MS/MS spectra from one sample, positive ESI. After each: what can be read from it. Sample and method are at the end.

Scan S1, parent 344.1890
81.070: 18 = C6H9+, 95.086: 21 = C7H11+, 107.085: 14 = C8H11+, 109.101: 25 = C8H13+, 121.101: 20 = C9H13+
122.027: 42 = C3H8NO2S+, 123.117: 14 = C9H15+, 149.096: 14 = C10H13O+ loss of C7H17NO3S, 163.148: 27 = C12H19+ loss of C5H11NO4S, 167.107: 14 = C10H15O2+ loss of C7H15NO2S
187.148: 34 = C14H19+ loss of C3H11NO4S, 205.159: 35 = C14H21O+ loss of C3H9NO3S, 223.169: 100 = C14H23O2+ loss of C3H7NO2S, 344.189: 44 = C17H30NO4S+ (precursor)
-> Likely formula C17H29NO4S ([M+H]+, ion C17H30NO4S+). Class: Carboxylic acids and derivatives. It comes off at 733 s.

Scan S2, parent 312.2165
60.081: 10 = C3H10N+, 81.070: 1, 85.028: 60 = C4H5O2+, 93.070: 10 = C7H9+, 95.085: 12 = C7H11+
103.039: 1, 123.117: 12 = C9H15+ loss of C8H15NO4, 131.034: 2, 144.102: 2, 151.112: 16 = C10H15O+ loss of C7H15NO3
159.065: 1, 169.122: 2, 253.143: 33 = C14H21O4+ loss of C3H9N, 312.217: 100 = C17H30NO4+ (precursor)
-> Lipid: CAR 10:2 (C17H29NO4, [M+H]+). The chain is known only by its carbons and double bonds. It comes off at 719 s.

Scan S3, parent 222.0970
84.045: 14 = C4H6NO+ loss of C4H10O5, 92.080: 5, 96.044: 4 = C5H6NO+ loss of C3H10O5, 98.060: 5 = C5H8NO+ loss of C3H8O5, 126.055: 79 = C6H8NO2+ loss of C2H8O4
138.055: 100 = C7H8NO2+ loss of CH8O4, 144.066: 25 = C6H10NO3+ loss of C2H6O3, 148.120: 3, 162.136: 6, 168.066: 33 = C8H10NO3+ loss of 3 H2O
177.127: 3, 186.076: 22 = C8H12NO4+ loss of 2 H2O, 204.087: 27 = C8H14NO5+ loss of H2O, 204.146: 5
-> Putatively N-acetylglucosamine (C8H15NO6, [M+H]+): CC(=O)NC1C(O)OC(CO)C(O)C1O Alternative with the same formula: N-Acetyl-D-Mannosamine (CC(=O)NC(C=O)C(O)C(O)C(O)CO). It comes off at 725 s.

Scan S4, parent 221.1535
81.070: 12 = C6H9+ loss of C8H12O2, 93.070: 11 = C7H9+ loss of C7H12O2, 95.086: 11 = C7H11+ loss of C7H10O2, 107.085: 12 = C8H11+ loss of C6H10O2, 119.085: 21 = C9H11+ loss of C5H10O2
133.101: 14 = C10H13+ loss of C4H8O2, 135.080: 11 = C9H11O+ loss of C5H10O, 137.096: 10 = C9H13O+ loss of C5H8O, 147.117: 11 = C11H15+ loss of C3H6O2, 161.132: 45 = C12H17+ loss of C2H4O2
175.148: 24 = C13H19+ loss of CH2O2, 185.132: 23 = C14H17+ loss of 2 H2O, 203.143: 44 = C14H19O+ loss of H2O, 221.154: 100 = C14H21O2+ (precursor)
-> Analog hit: 5-(6-Methyl-6-hydroxyheptyl)furan-2(5H)-one | CC(C)(O)CCCCCC1C=CC(=O)O1 | [M+H-H2O]+ | delta +26.0157 | +C2H2. That gives C14H21O2+. Reads as C2H2 more (two carbons and a double bond). The link is tentative. It comes off at 742 s.

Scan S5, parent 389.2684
81.070: 10 = C6H9+, 84.081: 12, 95.085: 14 = C7H11+, 121.101: 14 = C9H13+, 133.101: 12 = C10H13+
147.117: 16 = C11H15+, 159.117: 13 = C12H15+, 211.148: 12 = C16H19+ loss of C8H18O4, 307.241: 20 = C23H31+ loss of CH6O4, 335.236: 31 = C24H31O+ loss of 3 H2O
343.263: 18 = C23H35O2+ loss of CH2O2, 353.247: 100 = C24H33O2+ loss of 2 H2O, 371.257: 84 = C24H35O3+ loss of H2O, 389.270: 42 = C24H37O4+ (precursor)
-> Formula only (level 4): ion C24H37O4+; adduct uncertain. It comes off at 729 s.

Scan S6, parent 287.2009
81.070: 8 = C6H9+, 107.085: 9 = C8H11+ loss of C11H16O2, 121.065: 12 = C8H9O+ loss of C11H18O, 135.117: 10 = C10H15+ loss of C9H12O2, 145.102: 6 = C11H13+ loss of C8H14O2
147.117: 6 = C11H15+ loss of C8H12O2, 159.117: 8 = C12H15+ loss of C7H12O2, 227.118: 13, 241.195: 8 = C18H25+ loss of CH2O2, 251.179: 10 = C19H23+ loss of 2 H2O
255.113: 38, 269.155: 7, 269.190: 38 = C19H25O+ loss of H2O, 287.201: 100 = C19H27O2+ (precursor)
-> The ion is C19H27O2+. It comes off at 726 s.
Candidates, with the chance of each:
  11-Ketoandrosterone, CC12CC(=O)C3C(CCC4CC(O)CCC43C)C1CCC2=O as [M+H-H2O]+, p=26%
  CC12CCC3C(CC=C4CCCCC43C)C1CC(=O)C2=O as [M+H]+, p=12%
  CC12CCC3C(CCC4CC(=O)C(=O)CC43C)C1CCC2O as [M+H-H2O]+, p=6%
  3a,16a-Dihydroxyandrostenone, CC12CCC3C(CCC4CC(O)=CC(=O)C43C)C1CC(O)C2 as [M+H-H2O]+, p=5%
  none of these, p=51%

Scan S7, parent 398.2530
60.081: 7 = C3H10N+, 85.028: 14 = C4H5O2+, 85.065: 4 = C5H9O+, 97.101: 3 = C7H13+, 117.070: 3 = C9H9+
125.096: 6 = C8H13O+, 133.101: 2 = C10H13+, 159.117: 4 = C12H15+, 173.133: 2 = C13H17+, 177.127: 6 = C12H17O+
219.138: 4 = C14H19O2+ loss of C7H17NO4, 232.118: 48 = C10H18NO5+ loss of C11H18O, 321.169: 4 = C18H25O5+ loss of C3H11NO, 398.252: 100 = C21H36NO6+ (precursor)
-> Likely formula C21H35NO6 ([M+H]+, ion C21H36NO6+). It comes off at 721 s.

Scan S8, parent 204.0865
60.045: 2, 61.029: 3, 84.044: 31 = C4H6NO+ loss of C4H8O4, 96.044: 4, 97.028: 2
98.060: 5 = C5H8NO+ loss of C3H6O4, 109.028: 2, 126.055: 100 = C6H8NO2+ loss of C2H6O3, 127.039: 2, 138.055: 91 = C7H8NO2+ loss of CH6O3
144.066: 27 = C6H10NO3+ loss of C2H4O2, 168.066: 21 = C8H10NO3+ loss of 2 H2O, 186.076: 11 = C8H12NO4+ loss of H2O, 204.087: 14 = C8H14NO5+ (precursor)
-> The ion is C8H14NO5+. Class: Organooxygen compounds. It comes off at 739 s.

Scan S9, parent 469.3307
95.086: 28 = C7H11+, 107.086: 29 = C8H11+, 109.101: 36 = C8H13+, 121.101: 35 = C9H13+, 123.117: 24 = C9H15+
127.112: 23 = C8H15O+, 133.101: 23 = C10H13+, 147.117: 24 = C11H15+, 159.117: 26 = C12H15+, 179.107: 24 = C11H15O2+
335.237: 55 = C24H31O+ loss of C6H14O3, 353.247: 100 = C24H33O2+ loss of C6H12O2, 371.257: 43 = C24H35O3+ loss of C6H10O, 451.326: 36
-> The ion is C30H45O4+. It comes off at 729 s.

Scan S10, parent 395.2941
81.070: 13 = C6H9+, 85.065: 14 = C5H9O+, 95.086: 11 = C7H11+, 109.101: 10 = C8H13+, 157.101: 16 = C12H13+
159.117: 12 = C12H15+, 211.148: 11 = C16H19+ loss of C11H20O2, 213.163: 10 = C16H21+ loss of C11H18O2, 251.179: 13 = C19H23+ loss of C8H16O2, 253.195: 30 = C19H25+ loss of C8H14O2
279.210: 13 = C21H27+ loss of C6H12O2, 281.226: 13 = C21H29+ loss of C6H10O2, 377.284: 18 = C27H37O+ loss of H2O, 395.295: 100 = C27H39O2+ (precursor)
-> The ion is C27H39O2+. Class: Steroids and steroid derivatives. It comes off at 724 s.

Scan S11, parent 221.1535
81.070: 19 = C6H9+ loss of C8H12O2, 93.070: 15 = C7H9+ loss of C7H12O2, 105.070: 17 = C8H9+ loss of C6H12O2, 107.086: 18 = C8H11+ loss of C6H10O2, 119.085: 23 = C9H11+ loss of C5H10O2
133.101: 18 = C10H13+ loss of C4H8O2, 135.080: 15 = C9H11O+ loss of C5H10O, 147.116: 17 = C11H15+ loss of C3H6O2, 161.132: 52 = C12H17+ loss of C2H4O2, 175.112: 13 = C12H15O+ loss of C2H6O
175.148: 27 = C13H19+ loss of CH2O2, 185.133: 17 = C14H17+ loss of 2 H2O, 203.143: 45 = C14H19O+ loss of H2O, 221.154: 100 = C14H21O2+ (precursor)
-> The ion is C14H21O2+. It comes off at 720 s.

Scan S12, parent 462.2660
126.022: 33 = C2H8NO3S+, 159.117: 11 = C12H15+, 161.132: 7 = C12H17+, 185.132: 7 = C14H17+, 199.148: 9 = C15H19+
208.064: 21 = C7H14NO4S+, 209.132: 5 = C16H17+, 213.164: 11 = C16H21+, 227.143: 5 = C16H19O+, 227.179: 6 = C17H23+
241.195: 7 = C18H25+, 319.242: 20 = C24H31+ loss of C2H9NO4S, 337.252: 47 = C24H33O+ loss of C2H7NO3S, 462.267: 100 = C26H40NO4S+ (precursor)
-> Level 3: related to the [M+H-2H2O]+ ion of Taurodeoxycholic acid, CC(CCC(=O)NCCS(=O)(=O)O)C1CCC2C3CCC4CC(O)CCC4(C)C3CC(O)C12C, with -H2 (-2.0157 Da). That gives C26H40NO4S+. The link is tentative. It comes off at 730 s.

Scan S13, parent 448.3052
76.039: 43 = C2H6NO2+, 145.101: 10 = C11H13+, 147.117: 11 = C11H15+, 158.081: 22 = C7H12NO3+, 159.117: 16 = C12H15+
213.164: 11 = C16H21+, 305.059: 9, 309.257: 15 = C23H33+ loss of C3H9NO5, 319.242: 38 = C24H31+ loss of C2H11NO5, 337.252: 100 = C24H33O+ loss of C2H9NO4
355.263: 51 = C24H35O2+ loss of C2H7NO3, 412.285: 84 = C26H38NO3+ loss of 2 H2O, 430.295: 69 = C26H40NO4+ loss of H2O, 448.307: 22 = C26H42NO5+ (precursor)
-> Level 2: glycohyocholic acid | C26H43NO6 | [M+H-H2O]+ | CC(CCC(=O)NCC(=O)O)C1CCC2C3C(O)C(O)C4CC(O)CCC4(C)C3CCC12C The spectrum does not separate it from glycocholic acid (CC(CCC(=O)NCC(=O)O)C1CCC2C3C(O)CC4CC(O)CCC4(C)C3CC(O)C12C). (Lipids and lipid-like molecules > Steroids and steroid derivatives). It comes off at 735 s.

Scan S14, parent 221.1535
93.070: 10 = C7H9+ loss of C7H12O2, 95.086: 13 = C7H11+ loss of C7H10O2, 105.070: 10 = C8H9+ loss of C6H12O2, 107.085: 12 = C8H11+ loss of C6H10O2, 119.086: 17 = C9H11+ loss of C5H10O2
133.101: 14 = C10H13+ loss of C4H8O2, 135.081: 19 = C9H11O+ loss of C5H10O, 147.117: 13 = C11H15+ loss of C3H6O2, 159.117: 10 = C12H15+ loss of C2H6O2, 161.133: 35 = C12H17+ loss of C2H4O2
175.148: 21 = C13H19+ loss of CH2O2, 185.132: 17 = C14H17+ loss of 2 H2O, 203.143: 36 = C14H19O+ loss of H2O, 221.154: 100 = C14H21O2+ (precursor)
-> The ion is C14H21O2+. It comes off at 731 s.

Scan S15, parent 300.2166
60.081: 14 = C3H10N+, 69.070: 7 = C5H9+, 85.028: 100 = C4H5O2+, 95.085: 1, 111.117: 14 = C8H15+ loss of C8H15NO4
121.101: 2, 139.112: 30 = C9H15O+ loss of C7H15NO3, 144.102: 3, 157.123: 2, 171.065: 6 = C8H11O4+ loss of C8H19N
241.143: 36 = C13H21O4+ loss of C3H9N, 282.229: 2, 300.216: 99 = C16H30NO4+ (precursor)
-> Lipid: CAR 9:1 (C16H29NO4, [M+H]+). It comes off at 722 s.

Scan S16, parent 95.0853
53.003: 1, 53.039: 4 = C4H5+ loss of C3H6, 53.998: 2, 54.034: 2, 55.055: 21 = C4H7+ loss of C3H4
65.039: 5 = C5H5+ loss of C2H6, 67.054: 71 = C5H7+ loss of C2H4, 72.028: 2, 80.062: 1, 81.033: 1
91.054: 1, 93.070: 11, 95.085: 100 = C7H11+ (precursor)
-> The ion is C7H11+. Possibly formed in the source. It comes off at 734 s.

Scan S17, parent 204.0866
60.045: 2, 61.029: 5 = C2H5O2+ loss of C6H9NO3, 84.044: 30 = C4H6NO+ loss of C4H8O4, 96.044: 4 = C5H6NO+ loss of C3H8O4, 97.028: 2
98.060: 6 = C5H8NO+ loss of C3H6O4, 109.028: 2, 126.055: 100 = C6H8NO2+ loss of C2H6O3, 127.039: 2, 138.055: 94 = C7H8NO2+ loss of CH6O3
144.066: 27 = C6H10NO3+ loss of C2H4O2, 168.066: 19 = C8H10NO3+ loss of 2 H2O, 186.076: 11 = C8H12NO4+ loss of H2O, 204.087: 17 = C8H14NO5+ (precursor)
-> The ion is C8H14NO5+. Class: Organooxygen compounds. Possibly formed in the source. It comes off at 725 s.

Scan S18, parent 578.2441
89.060: 13 = C4H9O2+, 126.022: 100 = C2H8NO3S+, 133.086: 8 = C6H13O3+, 147.116: 7, 159.117: 11 = C12H15+
161.133: 7 = C12H17+, 208.064: 14 = C7H14NO4S+, 319.241: 20 = C24H31+, 337.252: 46 = C24H33O+, 355.263: 14 = C24H35O2+
450.267: 10 = C25H40NO4S+ loss of CH4O5S, 462.267: 70, 480.277: 30 = C26H42NO5S+ loss of H2O4S, 560.407: 15
-> The ion is C26H44NO9S2+. It comes off at 740 s.

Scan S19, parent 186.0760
60.045: 2, 81.034: 2, 84.044: 3, 96.044: 6 = C5H6NO+ loss of C3H6O3, 97.028: 3
98.060: 8 = C5H8NO+ loss of C3H4O3, 109.028: 4, 124.039: 2, 126.055: 30 = C6H8NO2+ loss of C2H4O2, 127.039: 6 = C6H7O3+ loss of C2H5NO
138.055: 100 = C7H8NO2+ loss of CH4O2, 144.066: 43 = C6H10NO3+ loss of C2H2O, 168.066: 26 = C8H10NO3+ loss of H2O, 186.076: 40 = C8H12NO4+ (precursor)
-> The ion is C8H12NO4+. Class: Organooxygen compounds. It comes off at 737 s.

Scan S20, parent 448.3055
76.039: 31 = C2H6NO2+, 158.081: 12 = C7H12NO3+, 159.117: 10 = C12H15+, 199.148: 10 = C15H19+, 209.132: 20 = C16H17+
211.148: 9 = C16H19+, 227.143: 23 = C16H19O+, 309.257: 14 = C23H33+ loss of C3H9NO5, 319.242: 50 = C24H31+ loss of C2H11NO5, 337.252: 100 = C24H33O+ loss of C2H9NO4
355.263: 25 = C24H35O2+ loss of C2H7NO3, 412.284: 97 = C26H38NO3+ loss of 2 H2O, 430.295: 33 = C26H40NO4+ loss of H2O, 448.308: 11 = C26H42NO5+ (precursor)
-> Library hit: glycocholic acid; C26H43NO6; [M+H-H2O]+; CC(CCC(=O)NCC(=O)O)C1CCC2C3C(O)CC4CC(O)CCC4(C)C3CC(O)C12C. Could also be glycohyocholic acid (CC(CCC(=O)NCC(=O)O)C1CCC2C3C(O)C(O)C4CC(O)CCC4(C)C3CCC12C). It comes off at 742 s.

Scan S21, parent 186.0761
60.045: 3, 84.044: 4 = C4H6NO+ loss of C4H6O3, 96.044: 5 = C5H6NO+ loss of C3H6O3, 97.028: 3, 98.060: 8 = C5H8NO+ loss of C3H4O3
109.028: 4, 114.055: 2, 124.039: 2, 126.055: 31 = C6H8NO2+ loss of C2H4O2, 127.039: 5 = C6H7O3+ loss of C2H5NO
138.055: 100 = C7H8NO2+ loss of CH4O2, 144.066: 45 = C6H10NO3+ loss of C2H2O, 168.065: 27 = C8H10NO3+ loss of H2O, 186.076: 40 = C8H12NO4+ (precursor)
-> The ion is C8H12NO4+. Class: Organooxygen compounds. Possibly formed in the source. It comes off at 727 s.

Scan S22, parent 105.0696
51.023: 1, 53.039: 5 = C4H5+ loss of C4H4, 55.018: 1, 64.018: 1, 77.038: 1
79.054: 19 = C6H7+ loss of C2H2, 95.049: 10, 103.054: 12, 105.070: 100 = C8H9+ (precursor)
-> The ion is C8H9+. It comes off at 733 s.

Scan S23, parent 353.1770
81.070: 33 = C6H9+, 95.085: 18 = C7H11+, 107.086: 17 = C8H11+, 121.101: 16 = C9H13+, 145.101: 23 = C11H13+
147.117: 20 = C11H15+, 157.101: 38 = C12H13+ loss of C7H16O4S, 159.117: 27 = C12H15+ loss of C7H14O4S, 161.133: 18 = C12H17+ loss of C7H12O4S, 211.148: 19 = C16H19+ loss of C3H10O4S
255.211: 100 = C19H27+ loss of H2O4S, 335.237: 29, 336.240: 37, 353.182: 19 = C19H29O4S+ (precursor)
-> The ion is C19H29O4S+. Class: Steroids and steroid derivatives. It comes off at 719 s.

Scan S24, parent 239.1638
71.049: 35 = C4H7O+ loss of C10H16O2, 81.070: 34 = C6H9+ loss of C8H14O3, 95.085: 53 = C7H11+ loss of C7H12O3, 109.101: 47 = C8H13+ loss of C6H10O3, 119.086: 61 = C9H11+ loss of C5H12O3
123.080: 40 = C8H11O+ loss of C6H12O2, 137.097: 54 = C9H13O+ loss of C5H10O2, 161.132: 32 = C12H17+ loss of C2H6O3, 175.148: 49 = C13H19+ loss of CH2O2 + H2O, 179.070: 42
185.133: 33 = C14H17+ loss of 3 H2O, 193.086: 51, 203.143: 54 = C14H19O+ loss of 2 H2O, 221.153: 100 = C14H21O2+ loss of H2O
-> The ion is C14H23O3+. It comes off at 740 s.

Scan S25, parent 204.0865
60.045: 3, 61.029: 4, 84.044: 25 = C4H6NO+ loss of C4H8O4, 96.044: 5 = C5H6NO+ loss of C3H8O4, 97.028: 2
98.060: 7 = C5H8NO+ loss of C3H6O4, 109.028: 3, 126.055: 83 = C6H8NO2+ loss of C2H6O3, 127.039: 3, 138.055: 100 = C7H8NO2+ loss of CH6O3
144.065: 29 = C6H10NO3+ loss of C2H4O2, 168.065: 21 = C8H10NO3+ loss of 2 H2O, 186.076: 12 = C8H12NO4+ loss of H2O, 204.087: 13 = C8H14NO5+ (precursor)
-> The ion is C8H14NO5+. Class: Organooxygen compounds. It comes off at 732 s.

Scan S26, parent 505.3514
95.049: 69 = C6H7O+, 95.085: 71 = C7H11+, 107.085: 98 = C8H11+, 109.101: 100 = C8H13+, 121.101: 89 = C9H13+
125.096: 94 = C8H13O+, 127.112: 90 = C8H15O+, 133.101: 64 = C10H13+, 137.096: 76 = C9H13O+, 139.112: 64 = C9H15O+
147.117: 69 = C11H15+, 155.106: 70 = C9H15O2+, 469.334: 99, 487.268: 81
-> The ion is C30H49O6+. It comes off at 743 s.

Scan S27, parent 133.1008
55.055: 2, 67.054: 1, 79.054: 2 = C6H7+ loss of C4H6, 88.022: 2, 91.054: 19 = C7H7+ loss of C3H6
92.081: 2, 93.070: 2, 103.054: 1, 105.070: 53 = C8H9+ loss of C2H4, 115.054: 2
117.070: 1, 118.078: 1, 131.086: 5, 133.101: 100 = C10H13+ (precursor)
-> The ion is C10H13+. It comes off at 740 s.

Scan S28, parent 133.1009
55.054: 2, 67.054: 1, 79.054: 3 = C6H7+ loss of C4H6, 88.021: 2, 91.054: 19 = C7H7+ loss of C3H6
92.079: 2, 93.070: 2 = C7H9+ loss of C3H4, 103.054: 1, 105.070: 51 = C8H9+ loss of C2H4, 115.054: 1
117.069: 1, 118.077: 1, 131.085: 6, 133.101: 100 = C10H13+ (precursor)
-> The ion is C10H13+. Class: Benzene and substituted derivatives. It comes off at 723 s.

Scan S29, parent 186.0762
60.045: 2, 84.044: 4, 96.044: 6 = C5H6NO+ loss of C3H6O3, 97.028: 3, 98.060: 9 = C5H8NO+ loss of C3H4O3
109.028: 3, 114.055: 2, 124.039: 2, 126.055: 33 = C6H8NO2+ loss of C2H4O2, 127.039: 5 = C6H7O3+ loss of C2H5NO
138.055: 100 = C7H8NO2+ loss of CH4O2, 144.066: 42 = C6H10NO3+ loss of C2H2O, 168.066: 23 = C8H10NO3+ loss of H2O, 186.076: 40 = C8H12NO4+ (precursor)
-> The ion is C8H12NO4+. Class: Organooxygen compounds. It comes off at 745 s.
Candidates, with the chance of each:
  N-acetylglucosamine, CC(=O)NC1C(O)OC(CO)C(O)C1O as [M+H-2H2O]+, p=30%
  N-Acetyl-D-Mannosamine, CC(=O)NC(C=O)C(O)C(O)C(O)CO as [M+H-2H2O]+, p=13%
  CC(=O)NC1C2OCC(O2)C(O)C1O as [M+H-H2O]+, p=9%
  2-Acetamidoglucal, CC(=O)NC1=COC(CO)C(O)C1O as [M+H-H2O]+, p=8%
  CC(=O)NC1=CC(O)C(CO)OC1O as [M+H-H2O]+, p=6%
  none of these, p=34%

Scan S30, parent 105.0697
51.023: 1 = C4H3+ loss of C4H6, 53.039: 7 = C4H5+ loss of C4H4, 55.018: 1, 58.995: 1, 64.018: 2
77.038: 1 = C6H5+ loss of C2H4, 79.054: 19 = C6H7+ loss of C2H2, 92.079: 1, 95.049: 11, 103.054: 13
105.070: 100 = C8H9+ (precursor)
-> The ion is C8H9+. It comes off at 727 s.

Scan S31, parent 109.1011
53.039: 9 = C4H5+ loss of C4H8, 55.055: 6 = C4H7+ loss of C4H6, 55.057: 1, 65.039: 2, 67.054: 87 = C5H7+ loss of C3H6
68.014: 1, 69.070: 3, 79.054: 11 = C6H7+ loss of C2H6, 81.034: 12, 81.070: 36 = C6H9+ loss of C2H4
91.054: 4, 94.041: 2, 107.085: 3, 109.101: 100 = C8H13+ (precursor)
-> The ion is C8H13+. It comes off at 726 s.

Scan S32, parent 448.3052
76.039: 19 = C2H6NO2+, 158.081: 12 = C7H12NO3+, 159.117: 8 = C12H15+, 199.148: 7 = C15H19+, 209.132: 17 = C16H17+
211.148: 5 = C16H19+, 213.164: 10 = C16H21+, 227.143: 17 = C16H19O+, 227.178: 5, 319.242: 39 = C24H31+ loss of C2H11NO5
337.252: 72 = C24H33O+ loss of C2H9NO4, 355.263: 9 = C24H35O2+ loss of C2H7NO3, 412.284: 100 = C26H38NO3+ loss of 2 H2O, 430.296: 18 = C26H40NO4+ loss of H2O
-> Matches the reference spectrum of glycocholic acid. Formula C26H43NO6, ion [M+H-H2O]+, structure CC(CCC(=O)NCC(=O)O)C1CCC2C3C(O)CC4CC(O)CCC4(C)C3CC(O)C12C. Stereochemistry is not determined. (Steroids and steroid derivatives). It comes off at 724 s.

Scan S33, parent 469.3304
81.070: 54 = C6H9+, 107.086: 62 = C8H11+, 109.101: 83 = C8H13+, 119.085: 58 = C9H11+, 121.101: 87 = C9H13+
127.112: 69 = C8H15O+, 133.101: 64 = C10H13+, 137.096: 73 = C9H13O+, 145.101: 53 = C11H13+, 147.117: 60 = C11H15+
149.096: 54 = C10H13O+, 157.101: 55 = C12H13+, 353.247: 100 = C24H33O2+ loss of C6H12O2, 451.323: 99
-> The ion is C30H45O4+. It comes off at 722 s.

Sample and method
Organism: Homo sapiens
Material: meconium
Method: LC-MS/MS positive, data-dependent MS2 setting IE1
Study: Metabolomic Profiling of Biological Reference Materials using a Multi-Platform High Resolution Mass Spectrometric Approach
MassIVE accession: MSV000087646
